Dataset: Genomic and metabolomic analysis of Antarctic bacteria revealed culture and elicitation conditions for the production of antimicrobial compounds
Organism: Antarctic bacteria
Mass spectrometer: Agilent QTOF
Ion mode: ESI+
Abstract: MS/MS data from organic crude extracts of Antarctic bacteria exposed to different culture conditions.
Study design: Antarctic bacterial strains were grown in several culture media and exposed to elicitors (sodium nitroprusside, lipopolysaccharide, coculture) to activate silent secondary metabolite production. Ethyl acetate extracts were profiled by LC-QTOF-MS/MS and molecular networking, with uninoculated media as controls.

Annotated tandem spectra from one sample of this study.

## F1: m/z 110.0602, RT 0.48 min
ms2 = [(51.023, 369, "C4H3+"), (53.039, 340, "C4H5+"), (53.997, 313, "C2NO+"), (54.033, 212, "C3H4N+"), (55.016, 254, "C3H3O+"), (55.931, 298), (66.032, 260, "C4H4N+"), (66.040, 192), (67.016, 363), (67.038, 428), (79.031, 289), (80.049, 999, "C5H6N+"), (83.059, 128), (94.028, 257, "C5H4NO+")]
Interpretation: Likely formula C6H7NO ([M+H]+, ion C6H8NO+). Likely class: Pyridines and derivatives.
Ranked candidates for C6H7NO [M+H]+: 0.17 6-Methyl-3-hydroxypyridine, Cc1ccc(O)cn1; 0.83 something else

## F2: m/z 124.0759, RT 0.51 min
ms2 = [(51.022, 165, "C4H3+"), (53.038, 444, "C4H5+"), (54.032, 89, "C3H4N+"), (54.044, 56), (55.017, 51, "C3H3O+"), (55.039, 78), (57.019, 183), (57.051, 90), (63.023, 60, "C5H3+"), (64.031, 60), (65.023, 52), (65.035, 92), (66.040, 30), (67.052, 47), (68.012, 60, "C3H2NO+"), (68.051, 58), (68.962, 31), (68.999, 63), (69.032, 39), (69.069, 24), (70.026, 77), (70.063, 44), (79.055, 23), (80.049, 999, "C5H6N+"), (81.055, 191), (89.035, 45), (91.041, 79), (92.048, 114, "C6H6N+"), (94.064, 69, "C6H8N+"), (96.033, 45), (106.062, 26), (109.051, 150), (110.054, 42)]
Interpretation: Likely formula C7H9NO ([M+H]+, ion C7H10NO+).
Ranked candidates for C7H9NO [M+H]+: 0.10 4-Methoxyaniline, COc1ccc(N)cc1; 0.05 5-Amino-2-methylphenol, Cc1ccc(N)cc1O; 0.04 4-hydroxy-6-methylaniline, Cc1cc(O)ccc1N; 0.81 something else

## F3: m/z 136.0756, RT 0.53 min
ms2 = [(56.049, 18), (65.037, 93, "C5H5+"), (67.052, 53), (68.046, 91), (69.054, 46), (77.036, 38), (78.037, 20), (80.048, 245, "C5H6N+"), (81.050, 24), (82.040, 35), (82.066, 55, "C5H8N+"), (91.054, 118, "C7H7+"), (92.056, 54), (93.031, 40), (93.056, 338), (94.025, 110), (94.064, 242, "C6H8N+"), (95.070, 32), (96.077, 48), (106.036, 34), (108.062, 133), (108.077, 171), (109.080, 42), (110.031, 34), (110.059, 103, "C6H8NO+"), (110.097, 28), (111.060, 26), (117.056, 31), (119.034, 52), (119.049, 46, "C8H7O+"), (120.078, 41), (121.050, 39), (123.067, 523), (124.067, 133), (134.057, 39), (136.075, 999, "precursor")]
Interpretation: Ion formula C8H10NO+; adduct and structure open.

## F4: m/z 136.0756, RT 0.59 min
ms2 = [(53.037, 98, "C4H5+"), (54.041, 42), (55.051, 27), (57.031, 29), (65.037, 64, "C5H5+"), (67.054, 135, "C5H7+"), (69.072, 29), (77.036, 82), (79.039, 48), (79.056, 29), (79.940, 42), (80.049, 150, "C5H6N+"), (81.032, 44, "C5H5O+"), (81.053, 90), (81.071, 30), (81.937, 45), (82.037, 56), (82.065, 23), (91.053, 41, "C7H7+"), (92.048, 40, "C6H6N+"), (93.057, 106), (94.065, 99, "C6H8N+"), (95.070, 145), (96.042, 23), (107.118, 25), (108.085, 60), (110.058, 139, "C6H8NO+"), (110.093, 80), (112.081, 34), (117.055, 77), (119.065, 23), (121.049, 34), (123.066, 999), (124.062, 39), (134.053, 36), (136.075, 920, "precursor")]
Interpretation: Ion formula C8H10NO+; adduct and structure open.

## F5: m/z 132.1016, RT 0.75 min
ms2 = [(50.015, 35), (51.021, 288), (52.016, 61), (52.029, 215), (53.011, 46), (53.024, 52), (53.037, 75, "C4H5+"), (53.936, 60), (54.033, 84, "C3H4N+"), (55.030, 26), (58.064, 999, "C3H8N+"), (59.071, 42), (61.005, 40), (64.031, 63), (65.038, 75, "C5H5+"), (67.039, 49), (77.037, 307), (78.032, 85), (78.045, 57), (79.040, 84), (79.055, 166, "C6H7+"), (80.051, 88, "C5H6N+"), (81.031, 29), (89.036, 103), (90.045, 180), (91.050, 65), (92.023, 35), (92.049, 53), (93.053, 60), (103.054, 35), (104.047, 70), (105.029, 67), (105.048, 69), (107.047, 65), (117.056, 51), (130.064, 34)]
Interpretation: Ion formula C6H14NO2+; adduct and structure open.
